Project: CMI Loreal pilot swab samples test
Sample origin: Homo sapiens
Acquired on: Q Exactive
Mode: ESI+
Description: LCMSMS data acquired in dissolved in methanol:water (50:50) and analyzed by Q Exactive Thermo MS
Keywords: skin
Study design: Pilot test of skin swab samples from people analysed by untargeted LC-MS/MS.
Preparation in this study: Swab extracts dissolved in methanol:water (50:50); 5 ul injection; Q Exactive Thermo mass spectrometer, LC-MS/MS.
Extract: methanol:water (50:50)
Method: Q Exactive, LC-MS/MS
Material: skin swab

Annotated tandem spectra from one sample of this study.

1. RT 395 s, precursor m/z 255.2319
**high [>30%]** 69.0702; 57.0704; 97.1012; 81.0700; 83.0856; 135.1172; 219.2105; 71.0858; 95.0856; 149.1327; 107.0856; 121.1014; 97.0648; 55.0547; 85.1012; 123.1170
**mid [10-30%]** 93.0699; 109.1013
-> Ion formula C16H31O2+; adduct and structure open. Estimated probability 1.00.
Fragment ions: 219.2105: C16H27+ (loss of 2 H2O); 135.1172: C10H15+; 123.1170: C9H15+; 121.1014: C9H13+; 109.1013: C8H13+; 107.0856: C8H11+; 97.1012: C7H13+; 97.0648: C6H9O+; 95.0856: C7H11+; 93.0699: C7H9+; 85.1012: C6H13+; 83.0856: C6H11+; 81.0700: C6H9+; 71.0858: C5H11+; 69.0702: C5H9+; 57.0704: C4H9+; 55.0547: C4H7+

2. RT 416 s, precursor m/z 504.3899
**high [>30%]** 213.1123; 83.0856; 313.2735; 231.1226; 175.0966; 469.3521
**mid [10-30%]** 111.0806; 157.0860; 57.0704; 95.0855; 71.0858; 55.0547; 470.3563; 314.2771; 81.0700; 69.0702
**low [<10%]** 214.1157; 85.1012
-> Ion C27H54NO7+, likely [M+NH4]+ of C27H50O7; structure open. Likely class: Glycerolipids. Estimated probability 0.99.
Fragment ions: 469.3521: C27H49O6+ (loss of H2O + NH3); 313.2735: C19H37O3+; 231.1226: C11H19O5+; 213.1123: C11H17O4+; 175.0966: C8H15O4+; 157.0860: C8H13O3+; 111.0806: C7H11O+; 95.0855: C7H11+; 85.1012: C6H13+; 83.0856: C6H11+; 81.0700: C6H9+; 71.0858: C5H11+; 69.0702: C5H9+; 57.0704: C4H9+; 55.0547: C4H7+

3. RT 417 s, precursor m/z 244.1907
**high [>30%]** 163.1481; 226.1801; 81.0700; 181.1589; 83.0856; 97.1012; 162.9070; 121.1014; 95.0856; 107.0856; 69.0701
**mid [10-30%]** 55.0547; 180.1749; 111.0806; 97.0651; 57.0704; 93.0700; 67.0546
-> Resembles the [M+H]+ spectrum of Brassylic acid (O=C(O)CCCCCCCCCCCC(=O)O, m/z 245.1747); the precursor differs by +HN -O. Formula C13H25NO3, [M+H]+. Most simply O replaced by NH (such as acid to amide), position undetermined. Treat the relationship as a lead only.
Fragment ions: 226.1801: C13H24NO2+ (loss of H2O); 181.1589: C12H21O+ (loss of CH5NO2); 180.1749: C12H22N+ (loss of CH2O2 + H2O); 163.1481: C12H19+ (loss of CH7NO3); 121.1014: C9H13+; 111.0806: C7H11O+; 107.0856: C8H11+; 97.1012: C7H13+; 97.0651: C6H9O+; 95.0856: C7H11+; 93.0700: C7H9+; 83.0856: C6H11+; 81.0700: C6H9+; 69.0701: C5H9+; 67.0546: C5H7+; 57.0704: C4H9+; 55.0547: C4H7+

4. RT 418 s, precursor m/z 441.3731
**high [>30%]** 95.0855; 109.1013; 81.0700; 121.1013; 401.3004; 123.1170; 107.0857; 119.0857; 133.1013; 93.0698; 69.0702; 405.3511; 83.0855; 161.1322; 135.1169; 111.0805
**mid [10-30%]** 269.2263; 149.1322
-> Ion formula C30H49O2+; adduct and structure open. Likely class: Prenol lipids. Estimated probability 1.00.
Fragment ions: 405.3511: C30H45+ (loss of 2 H2O); 269.2263: C20H29+; 161.1322: C12H17+; 149.1322: C11H17+; 135.1169: C10H15+; 133.1013: C10H13+; 123.1170: C9H15+; 121.1013: C9H13+; 119.0857: C9H11+; 111.0805: C7H11O+; 109.1013: C8H13+; 107.0857: C8H11+; 95.0855: C7H11+; 93.0698: C7H9+; 83.0855: C6H11+; 81.0700: C6H9+; 69.0702: C5H9+

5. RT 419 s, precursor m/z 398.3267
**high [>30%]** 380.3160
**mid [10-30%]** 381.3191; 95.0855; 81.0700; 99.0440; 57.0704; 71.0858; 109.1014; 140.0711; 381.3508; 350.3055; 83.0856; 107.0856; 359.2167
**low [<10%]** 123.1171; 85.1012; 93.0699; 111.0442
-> Ion formula C23H44NO4+; adduct and structure open. Estimated probability 0.93.
Fragment ions: 380.3160: C23H42NO3+ (loss of H2O); 350.3055: C22H40NO2+ (loss of CH4O2); 140.0711: C7H10NO2+; 123.1171: C9H15+; 111.0442: C6H7O2+; 109.1014: C8H13+; 107.0856: C8H11+; 99.0440: C5H7O2+; 95.0855: C7H11+; 93.0699: C7H9+; 85.1012: C6H13+; 83.0856: C6H11+; 81.0700: C6H9+; 71.0858: C5H11+; 57.0704: C4H9+

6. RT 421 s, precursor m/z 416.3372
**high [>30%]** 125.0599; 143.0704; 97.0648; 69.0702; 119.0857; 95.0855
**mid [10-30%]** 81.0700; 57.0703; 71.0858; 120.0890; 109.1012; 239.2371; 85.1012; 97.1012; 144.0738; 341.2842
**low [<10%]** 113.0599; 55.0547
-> Ion formula C23H46NO5+; adduct and structure open. Likely class: Fatty Acyls. Estimated probability 1.00.
Fragment ions: 239.2371: C16H31O+; 143.0704: C7H11O3+; 125.0599: C7H9O2+; 119.0857: C9H11+; 113.0599: C6H9O2+; 109.1012: C8H13+; 97.1012: C7H13+; 97.0648: C6H9O+; 95.0855: C7H11+; 85.1012: C6H13+; 81.0700: C6H9+; 71.0858: C5H11+; 69.0702: C5H9+; 57.0703: C4H9+; 55.0547: C4H7+

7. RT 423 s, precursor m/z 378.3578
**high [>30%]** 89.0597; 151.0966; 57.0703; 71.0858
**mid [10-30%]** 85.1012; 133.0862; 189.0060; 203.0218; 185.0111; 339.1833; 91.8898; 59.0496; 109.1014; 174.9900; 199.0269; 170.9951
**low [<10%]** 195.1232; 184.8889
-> Ion C21H48NO4+, likely [M+NH4]+ of C21H44O4; structure open. Likely class: Organooxygen compounds. Estimated probability 0.90.
Possible structures for C21H44O4 [M+NH4]+ (probability): 2-[2-(2-pentadecoxyethoxy)ethoxy]ethanol, CCCCCCCCCCCCCCCOCCOCCOCCO: 30%; not listed: 70%
Fragment ions: 151.0966: C6H15O4+; 109.1014: C8H13+; 85.1012: C6H13+; 71.0858: C5H11+; 59.0496: C3H7O+; 57.0703: C4H9+

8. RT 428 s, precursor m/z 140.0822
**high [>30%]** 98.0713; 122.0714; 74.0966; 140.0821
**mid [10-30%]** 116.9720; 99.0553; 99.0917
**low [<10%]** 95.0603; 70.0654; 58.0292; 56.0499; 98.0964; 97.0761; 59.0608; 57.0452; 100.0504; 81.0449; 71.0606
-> Ion C6H10N3O+, likely [M+H]+ of C6H9N3O; structure open. Estimated probability 0.91.
Fragment ions: 140.0821: C6H10N3O+ (precursor); 122.0714: C6H8N3+ (loss of H2O); 100.0504: C3H6N3O+ (loss of C3H4); 99.0553: C4H7N2O+ (loss of C2H3N); 98.0713: C4H8N3+ (loss of C2H2O); 97.0761: C5H9N2+ (loss of HNCO); 95.0603: C5H7N2+ (loss of CH3NO); 81.0449: C4H5N2+ (loss of C2H5NO); 71.0606: C3H7N2+ (loss of C3H3NO); 70.0654: C4H8N+ (loss of C2H2N2O); 59.0608: C2H7N2+ (loss of C4H3NO); 58.0292: C2H4NO+ (loss of C4H6N2); 57.0452: C2H5N2+ (loss of C4H5NO); 56.0499: C3H6N+ (loss of C3H4N2O)

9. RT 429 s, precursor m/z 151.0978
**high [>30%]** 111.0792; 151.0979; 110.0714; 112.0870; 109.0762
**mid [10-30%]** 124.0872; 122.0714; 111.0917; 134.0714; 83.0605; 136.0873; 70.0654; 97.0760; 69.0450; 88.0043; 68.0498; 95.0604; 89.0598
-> Ion formula C7H11N4+; adduct and structure open. Estimated probability 0.99.
Fragment ions: 151.0979: C7H11N4+ (precursor); 134.0714: C7H8N3+ (loss of NH3); 124.0872: C6H10N3+ (loss of HCN); 122.0714: C6H8N3+ (loss of CH3N); 112.0870: C5H10N3+ (loss of C2HN); 111.0917: C6H11N2+ (loss of CN2); 110.0714: C5H8N3+ (loss of C2H3N); 109.0762: C6H9N2+ (loss of CH2N2); 97.0760: C5H9N2+ (loss of C2H2N2); 95.0604: C5H7N2+ (loss of C2H4N2); 83.0605: C4H7N2+ (loss of C3H4N2); 70.0654: C4H8N+ (loss of C3H3N3); 69.0450: C3H5N2+ (loss of C4H6N2); 68.0498: C4H6N+ (loss of C3H5N3)

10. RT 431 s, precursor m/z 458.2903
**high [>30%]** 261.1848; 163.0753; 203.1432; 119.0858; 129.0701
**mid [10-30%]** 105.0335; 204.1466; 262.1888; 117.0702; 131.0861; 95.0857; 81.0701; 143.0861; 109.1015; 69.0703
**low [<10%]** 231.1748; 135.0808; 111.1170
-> Ion formula probably C27H40NO5+. Estimated probability 0.76.
Fragment ions: 261.1848: C17H25O2+; 231.1748: C16H23O+; 203.1432: C14H19O+; 163.0753: C10H11O2+; 143.0861: C11H11+; 135.0808: C9H11O+; 131.0861: C10H11+; 129.0701: C10H9+; 119.0858: C9H11+; 117.0702: C9H9+; 111.1170: C8H15+; 109.1015: C8H13+; 105.0335: C7H5O+; 95.0857: C7H11+; 81.0701: C6H9+; 69.0703: C5H9+

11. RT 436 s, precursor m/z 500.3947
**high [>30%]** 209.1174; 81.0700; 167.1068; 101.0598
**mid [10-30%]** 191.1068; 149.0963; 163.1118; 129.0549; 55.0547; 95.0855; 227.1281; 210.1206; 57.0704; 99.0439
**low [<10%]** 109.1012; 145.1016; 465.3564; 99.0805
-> Ion C28H54NO6+, likely [M+NH4]+ of C28H50O6; structure open. Estimated probability 0.95.
Fragment ions: 465.3564: C28H49O5+ (loss of H2O + NH3); 227.1281: C12H19O4+; 209.1174: C12H17O3+; 191.1068: C12H15O2+; 167.1068: C10H15O2+; 163.1118: C11H15O+; 149.0963: C10H13O+; 145.1016: C11H13+; 129.0549: C6H9O3+; 109.1012: C8H13+; 101.0598: C5H9O2+; 99.0805: C6H11O+; 99.0439: C5H7O2+; 95.0855: C7H11+; 81.0700: C6H9+; 57.0704: C4H9+; 55.0547: C4H7+

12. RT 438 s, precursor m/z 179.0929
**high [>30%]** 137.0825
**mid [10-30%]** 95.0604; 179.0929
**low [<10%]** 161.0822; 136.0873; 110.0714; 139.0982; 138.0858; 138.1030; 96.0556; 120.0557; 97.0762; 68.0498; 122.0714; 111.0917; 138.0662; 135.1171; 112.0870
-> Ion formula C8H11N4O+; adduct and structure open. Estimated probability 0.96.
Fragment ions: 179.0929: C8H11N4O+ (precursor); 161.0822: C8H9N4+ (loss of H2O); 138.0662: C6H8N3O+ (loss of C2H3N); 137.0825: C6H9N4+ (loss of C2H2O); 136.0873: C7H10N3+ (loss of HNCO); 122.0714: C6H8N3+ (loss of C2H3NO); 120.0557: C6H6N3+ (loss of C2H5NO); 111.0917: C6H11N2+ (loss of C2N2O); 110.0714: C5H8N3+ (loss of C3H3NO); 97.0762: C5H9N2+ (loss of C3H2N2O); 96.0556: C4H6N3+ (loss of C4H5NO); 95.0604: C5H7N2+ (loss of C3H4N2O); 68.0498: C4H6N+

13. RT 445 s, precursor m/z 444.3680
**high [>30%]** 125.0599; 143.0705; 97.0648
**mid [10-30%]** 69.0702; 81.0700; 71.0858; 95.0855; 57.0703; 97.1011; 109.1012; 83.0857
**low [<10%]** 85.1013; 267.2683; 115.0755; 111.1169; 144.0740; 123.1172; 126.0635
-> Ion C25H50NO5+, likely [M+NH4]+ of C25H46O5; structure open. Likely class: Fatty Acyls. Estimated probability 0.97.
Fragment ions: 267.2683: C18H35O+; 143.0705: C7H11O3+; 125.0599: C7H9O2+; 123.1172: C9H15+; 115.0755: C6H11O2+; 111.1169: C8H15+; 109.1012: C8H13+; 97.1011: C7H13+; 97.0648: C6H9O+; 95.0855: C7H11+; 85.1013: C6H13+; 83.0857: C6H11+; 81.0700: C6H9+; 71.0858: C5H11+; 69.0702: C5H9+; 57.0703: C4H9+

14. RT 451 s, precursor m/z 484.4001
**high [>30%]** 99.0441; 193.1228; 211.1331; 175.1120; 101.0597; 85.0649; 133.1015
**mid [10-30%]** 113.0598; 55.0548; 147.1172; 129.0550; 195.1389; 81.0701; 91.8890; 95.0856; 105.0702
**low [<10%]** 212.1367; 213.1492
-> Ion C28H54NO5+, likely [M+NH4]+ of C28H50O5; structure open. Estimated probability 0.94.
Fragment ions: 213.1492: C12H21O3+; 211.1331: C12H19O3+; 195.1389: C12H19O2+; 193.1228: C12H17O2+; 175.1120: C12H15O+; 147.1172: C11H15+; 133.1015: C10H13+; 129.0550: C6H9O3+; 113.0598: C6H9O2+; 105.0702: C8H9+; 101.0597: C5H9O2+; 99.0441: C5H7O2+; 95.0856: C7H11+; 85.0649: C5H9O+; 81.0701: C6H9+; 55.0548: C4H7+

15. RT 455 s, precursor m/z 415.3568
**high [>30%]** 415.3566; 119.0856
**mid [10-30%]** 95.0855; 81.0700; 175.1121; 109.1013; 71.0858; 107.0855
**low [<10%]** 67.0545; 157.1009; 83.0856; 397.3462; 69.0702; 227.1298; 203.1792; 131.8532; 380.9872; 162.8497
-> Ion formula C28H47O2+; adduct and structure open. Estimated probability 0.99.
Fragment ions: 415.3566: C28H47O2+ (precursor); 397.3462: C28H45O+ (loss of H2O); 203.1792: C15H23+; 175.1121: C12H15O+; 157.1009: C12H13+; 119.0856: C9H11+; 109.1013: C8H13+; 107.0855: C8H11+; 95.0855: C7H11+; 83.0856: C6H11+; 81.0700: C6H9+; 71.0858: C5H11+; 69.0702: C5H9+; 67.0545: C5H7+

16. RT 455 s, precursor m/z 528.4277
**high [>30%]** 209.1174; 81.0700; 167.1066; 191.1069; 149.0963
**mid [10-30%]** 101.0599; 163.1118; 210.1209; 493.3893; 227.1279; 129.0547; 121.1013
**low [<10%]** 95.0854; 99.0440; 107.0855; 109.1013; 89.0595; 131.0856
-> Ion C30H58NO6+, likely [M+NH4]+ of C30H54O6; structure open. Estimated probability 0.93.
Fragment ions: 493.3893: C30H53O5+ (loss of H2O + NH3); 227.1279: C12H19O4+; 209.1174: C12H17O3+; 191.1069: C12H15O2+; 167.1066: C10H15O2+; 163.1118: C11H15O+; 149.0963: C10H13O+; 131.0856: C10H11+; 129.0547: C6H9O3+; 121.1013: C9H13+; 109.1013: C8H13+; 107.0855: C8H11+; 101.0599: C5H9O2+; 99.0440: C5H7O2+; 95.0854: C7H11+; 81.0700: C6H9+

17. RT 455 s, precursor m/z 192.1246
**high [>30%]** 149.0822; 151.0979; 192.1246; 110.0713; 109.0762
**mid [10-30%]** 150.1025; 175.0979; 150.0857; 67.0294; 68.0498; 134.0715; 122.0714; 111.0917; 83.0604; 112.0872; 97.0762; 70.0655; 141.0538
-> Ion formula C9H14N5+; adduct and structure open. Estimated probability 0.98.
Fragment ions: 192.1246: C9H14N5+ (precursor); 175.0979: C9H11N4+ (loss of NH3); 151.0979: C7H11N4+ (loss of C2H3N); 150.1025: C8H12N3+ (loss of CH2N2); 149.0822: C7H9N4+ (loss of C2H5N); 134.0715: C7H8N3+ (loss of C2H6N2); 122.0714: C6H8N3+ (loss of C3H6N2); 112.0872: C5H10N3+ (loss of C4H4N2); 111.0917: C6H11N2+ (loss of C3H3N3); 110.0713: C5H8N3+ (loss of C4H6N2); 109.0762: C6H9N2+ (loss of C3H5N3); 97.0762: C5H9N2+ (loss of C4H5N3); 83.0604: C4H7N2+; 70.0655: C4H8N+; 68.0498: C4H6N+; 67.0294: C3H3N2+

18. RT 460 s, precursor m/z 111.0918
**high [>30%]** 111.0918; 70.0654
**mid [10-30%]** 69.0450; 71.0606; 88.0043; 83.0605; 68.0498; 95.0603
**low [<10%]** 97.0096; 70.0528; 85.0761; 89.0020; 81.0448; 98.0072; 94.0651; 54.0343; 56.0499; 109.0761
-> Ion formula C6H11N2+; adduct and structure open. Estimated probability 1.00.
Fragment ions: 111.0918: C6H11N2+ (precursor); 95.0603: C5H7N2+ (loss of CH4); 94.0651: C6H8N+ (loss of NH3); 85.0761: C4H9N2+ (loss of C2H2); 83.0605: C4H7N2+ (loss of C2H4); 81.0448: C4H5N2+ (loss of C2H6); 71.0606: C3H7N2+ (loss of C3H4); 70.0654: C4H8N+ (loss of C2H3N); 69.0450: C3H5N2+ (loss of C3H6); 68.0498: C4H6N+ (loss of C2H5N); 56.0499: C3H6N+ (loss of C3H5N); 54.0343: C3H4N+ (loss of C3H7N)

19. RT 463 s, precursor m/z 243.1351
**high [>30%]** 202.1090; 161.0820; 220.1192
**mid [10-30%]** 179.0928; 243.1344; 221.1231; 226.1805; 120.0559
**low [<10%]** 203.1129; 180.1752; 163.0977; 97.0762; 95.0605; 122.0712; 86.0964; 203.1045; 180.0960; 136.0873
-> Ion formula C12H15N6+; adduct and structure open. This ion alone may not settle the call. Estimated probability 0.97.
Fragment ions: 243.1344: C12H15N6+ (precursor); 203.1045: C9H11N6+ (loss of C3H4); 202.1090: C10H12N5+ (loss of C2H3N); 163.0977: C8H11N4+ (loss of C4H4N2); 161.0820: C8H9N4+ (loss of C4H6N2); 136.0873: C7H10N3+; 122.0712: C6H8N3+; 120.0559: C6H6N3+; 97.0762: C5H9N2+; 95.0605: C5H7N2+

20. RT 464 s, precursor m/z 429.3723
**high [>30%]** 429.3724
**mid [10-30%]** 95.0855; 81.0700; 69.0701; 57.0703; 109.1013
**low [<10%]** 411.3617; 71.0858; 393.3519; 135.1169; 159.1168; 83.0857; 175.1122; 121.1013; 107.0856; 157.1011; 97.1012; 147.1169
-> Ion C29H49O2+, likely [M+H]+ of C29H48O2; structure open. Estimated probability 0.97.
Possible structures for C29H48O2 [M+H]+ (probability): CCC(CCC(C)C1CCC2C3C(=O)C=C4CC(O)CCC4(C)C3CCC12C)C(C)C: 46%; Stigmastane-3,6-dione, CCC(CCC(C)C1CCC2C3CC(=O)C4CC(=O)CCC4(C)C3CCC12C)C(C)C: 8%; CCC(CCC(C)C1CCC2C3C(C=O)=C4CC(O)CCC4(C)C3CCC12C)C(C)C: 4%; CCC(CCC(C)C1CCC2C3C(=O)C(=O)C4CCCCC4(C)C3CCC12C)C(C)C: 3%; not listed: 39%
Fragment ions: 429.3724: C29H49O2+ (precursor); 411.3617: C29H47O+ (loss of H2O); 393.3519: C29H45+ (loss of 2 H2O); 175.1122: C12H15O+; 159.1168: C12H15+; 157.1011: C12H13+; 147.1169: C11H15+; 135.1169: C10H15+; 121.1013: C9H13+; 109.1013: C8H13+; 107.0856: C8H11+; 97.1012: C7H13+; 95.0855: C7H11+; 83.0857: C6H11+; 81.0700: C6H9+; 71.0858: C5H11+; 69.0701: C5H9+; 57.0703: C4H9+

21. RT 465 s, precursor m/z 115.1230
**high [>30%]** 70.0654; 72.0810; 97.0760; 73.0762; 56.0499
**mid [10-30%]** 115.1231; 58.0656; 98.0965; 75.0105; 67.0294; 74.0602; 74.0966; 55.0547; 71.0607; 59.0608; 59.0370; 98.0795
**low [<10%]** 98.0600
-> Ion C6H15N2+, likely [M+H]+ of C6H14N2; structure open. Estimated probability 0.95.
Fragment ions: 115.1231: C6H15N2+ (precursor); 98.0965: C6H12N+ (loss of NH3); 74.0966: C4H12N+ (loss of C2H3N); 73.0762: C3H9N2+ (loss of C3H6); 72.0810: C4H10N+ (loss of C2H5N); 71.0607: C3H7N2+ (loss of C3H8); 70.0654: C4H8N+ (loss of C2H7N); 59.0608: C2H7N2+ (loss of C4H8); 58.0656: C3H8N+ (loss of C3H7N); 56.0499: C3H6N+ (loss of C3H9N); 55.0547: C4H7+ (loss of C2H8N2)

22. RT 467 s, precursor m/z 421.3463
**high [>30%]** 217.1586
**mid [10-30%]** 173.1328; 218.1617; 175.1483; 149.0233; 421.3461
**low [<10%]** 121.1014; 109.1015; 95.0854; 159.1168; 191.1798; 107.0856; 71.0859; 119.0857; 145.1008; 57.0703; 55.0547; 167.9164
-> Ion formula C30H45O+; adduct and structure open. Estimated probability 0.98.
Fragment ions: 421.3461: C30H45O+ (precursor); 217.1586: C15H21O+; 191.1798: C14H23+; 175.1483: C13H19+; 173.1328: C13H17+; 159.1168: C12H15+; 145.1008: C11H13+; 121.1014: C9H13+; 119.0857: C9H11+; 109.1015: C8H13+; 107.0856: C8H11+; 95.0854: C7H11+; 71.0859: C5H11+; 57.0703: C4H9+; 55.0547: C4H7+

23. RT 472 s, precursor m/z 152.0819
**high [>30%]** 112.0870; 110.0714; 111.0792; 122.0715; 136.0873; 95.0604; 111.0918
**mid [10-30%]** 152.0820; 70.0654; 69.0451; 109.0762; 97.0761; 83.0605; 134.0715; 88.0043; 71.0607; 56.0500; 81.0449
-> Ion formula C7H10N3O+; adduct and structure open. Estimated probability 1.00.
Fragment ions: 152.0820: C7H10N3O+ (precursor); 134.0715: C7H8N3+ (loss of H2O); 122.0715: C6H8N3+ (loss of CH2O); 110.0714: C5H8N3+ (loss of C2H2O); 109.0762: C6H9N2+ (loss of HNCO); 97.0761: C5H9N2+ (loss of C2HNO); 95.0604: C5H7N2+ (loss of C2H3NO); 83.0605: C4H7N2+ (loss of C3H3NO); 81.0449: C4H5N2+ (loss of C3H5NO); 71.0607: C3H7N2+ (loss of C4H3NO); 70.0654: C4H8N+ (loss of C3H2N2O); 69.0451: C3H5N2+ (loss of C4H5NO); 56.0500: C3H6N+ (loss of C4H4N2O)

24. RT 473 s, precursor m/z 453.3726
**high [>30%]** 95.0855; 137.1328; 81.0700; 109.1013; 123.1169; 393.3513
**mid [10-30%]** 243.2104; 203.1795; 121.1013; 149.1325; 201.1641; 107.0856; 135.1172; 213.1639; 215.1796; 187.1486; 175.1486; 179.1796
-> Ion formula C31H49O2+; adduct and structure open. Estimated probability 1.00.
Fragment ions: 393.3513: C29H45+ (loss of C2H4O2); 243.2104: C18H27+; 215.1796: C16H23+; 213.1639: C16H21+; 203.1795: C15H23+; 201.1641: C15H21+; 187.1486: C14H19+; 179.1796: C13H23+; 175.1486: C13H19+; 149.1325: C11H17+; 137.1328: C10H17+; 135.1172: C10H15+; 123.1169: C9H15+; 121.1013: C9H13+; 109.1013: C8H13+; 107.0856: C8H11+; 95.0855: C7H11+; 81.0700: C6H9+

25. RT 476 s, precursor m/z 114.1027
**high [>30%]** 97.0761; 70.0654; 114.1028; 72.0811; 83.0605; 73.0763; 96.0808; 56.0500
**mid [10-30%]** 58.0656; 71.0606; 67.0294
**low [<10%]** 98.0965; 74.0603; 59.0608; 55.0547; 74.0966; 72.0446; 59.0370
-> Ion formula C5H12N3+; adduct and structure open. Estimated probability 1.00.
Fragment ions: 114.1028: C5H12N3+ (precursor); 97.0761: C5H9N2+ (loss of NH3); 83.0605: C4H7N2+ (loss of CH5N); 74.0966: C4H12N+ (loss of CN2); 73.0763: C3H9N2+ (loss of C2H3N); 72.0811: C4H10N+ (loss of CH2N2); 71.0606: C3H7N2+ (loss of C2H5N); 70.0654: C4H8N+ (loss of CH4N2); 59.0608: C2H7N2+ (loss of C3H5N); 58.0656: C3H8N+ (loss of C2H4N2); 56.0500: C3H6N+ (loss of C2H6N2); 55.0547: C4H7+ (loss of CH5N3)

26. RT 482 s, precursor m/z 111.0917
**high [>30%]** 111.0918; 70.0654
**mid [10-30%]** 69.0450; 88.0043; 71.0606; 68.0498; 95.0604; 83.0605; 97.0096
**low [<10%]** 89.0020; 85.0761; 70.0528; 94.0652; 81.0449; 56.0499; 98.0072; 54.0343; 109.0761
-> Ion formula C6H11N2+; adduct and structure open. Estimated probability 1.00.
Fragment ions: 111.0918: C6H11N2+ (precursor); 95.0604: C5H7N2+ (loss of CH4); 94.0652: C6H8N+ (loss of NH3); 85.0761: C4H9N2+ (loss of C2H2); 83.0605: C4H7N2+ (loss of C2H4); 81.0449: C4H5N2+ (loss of C2H6); 71.0606: C3H7N2+ (loss of C3H4); 70.0654: C4H8N+ (loss of C2H3N); 69.0450: C3H5N2+ (loss of C3H6); 68.0498: C4H6N+ (loss of C2H5N); 56.0499: C3H6N+ (loss of C3H5N); 54.0343: C3H4N+ (loss of C3H7N)

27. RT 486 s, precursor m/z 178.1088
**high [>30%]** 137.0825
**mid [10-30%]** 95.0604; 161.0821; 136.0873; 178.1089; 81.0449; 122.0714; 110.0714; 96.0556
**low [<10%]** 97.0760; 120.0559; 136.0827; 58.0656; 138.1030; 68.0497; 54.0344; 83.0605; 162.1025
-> Ion formula C8H12N5+; adduct and structure open. Estimated probability 1.00.
Fragment ions: 178.1089: C8H12N5+ (precursor); 161.0821: C8H9N4+ (loss of NH3); 138.1030: C7H12N3+ (loss of CN2); 137.0825: C6H9N4+ (loss of C2H3N); 136.0873: C7H10N3+ (loss of CH2N2); 122.0714: C6H8N3+ (loss of C2H4N2); 120.0559: C6H6N3+ (loss of C2H6N2); 110.0714: C5H8N3+ (loss of C3H4N2); 97.0760: C5H9N2+ (loss of C3H3N3); 96.0556: C4H6N3+ (loss of C4H6N2); 95.0604: C5H7N2+ (loss of C3H5N3); 83.0605: C4H7N2+ (loss of C4H5N3); 81.0449: C4H5N2+ (loss of C4H7N3); 68.0497: C4H6N+; 58.0656: C3H8N+; 54.0344: C3H4N+

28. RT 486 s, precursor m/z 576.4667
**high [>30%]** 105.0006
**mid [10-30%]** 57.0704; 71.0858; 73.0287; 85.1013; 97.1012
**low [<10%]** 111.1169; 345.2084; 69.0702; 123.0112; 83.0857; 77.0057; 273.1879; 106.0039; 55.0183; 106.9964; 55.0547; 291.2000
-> Ion C32H66NO5S+, likely [M+NH4]+ of C32H62O5S; structure open. Likely class: Carboxylic acids and derivatives. Estimated probability 0.91.
Possible structures for C32H62O5S [M+NH4]+ (probability): CCCCCCCCCCCCCCOC(=O)CCS(=O)CCC(=O)OCCCCCCCCCCCC (in silico): 20%; not listed: 80%
Fragment ions: 273.1879: C15H29O2S+; 123.0112: C3H7O3S+; 111.1169: C8H15+; 105.0006: C3H5O2S+; 97.1012: C7H13+; 85.1013: C6H13+; 83.0857: C6H11+; 77.0057: C2H5OS+; 73.0287: C3H5O2+; 71.0858: C5H11+; 69.0702: C5H9+; 57.0704: C4H9+

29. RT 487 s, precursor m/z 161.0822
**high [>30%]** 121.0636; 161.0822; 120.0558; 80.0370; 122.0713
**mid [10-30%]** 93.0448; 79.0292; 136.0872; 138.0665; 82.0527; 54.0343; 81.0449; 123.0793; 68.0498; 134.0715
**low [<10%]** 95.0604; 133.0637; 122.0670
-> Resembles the [M+H-H2O]+ spectrum of a known compound (CCc1noc(C2CN=CNC2)n1, m/z 163.0978); the precursor differs by -H2. Ion formula C8H9N4+. The scaffold is a hypothesis. Co-elutes with 27, which gives this ion as a fragment: possibly formed in the source.
Fragment ions: 161.0822: C8H9N4+ (precursor); 134.0715: C7H8N3+ (loss of HCN); 122.0713: C6H8N3+ (loss of C2HN); 121.0636: C6H7N3+•; 120.0558: C6H6N3+ (loss of C2H3N); 95.0604: C5H7N2+ (loss of C3H2N2); 93.0448: C5H5N2+ (loss of C3H4N2); 81.0449: C4H5N2+ (loss of C4H4N2); 80.0370: C4H4N2+•; 79.0292: C4H3N2+ (loss of C4H6N2); 54.0343: C3H4N+
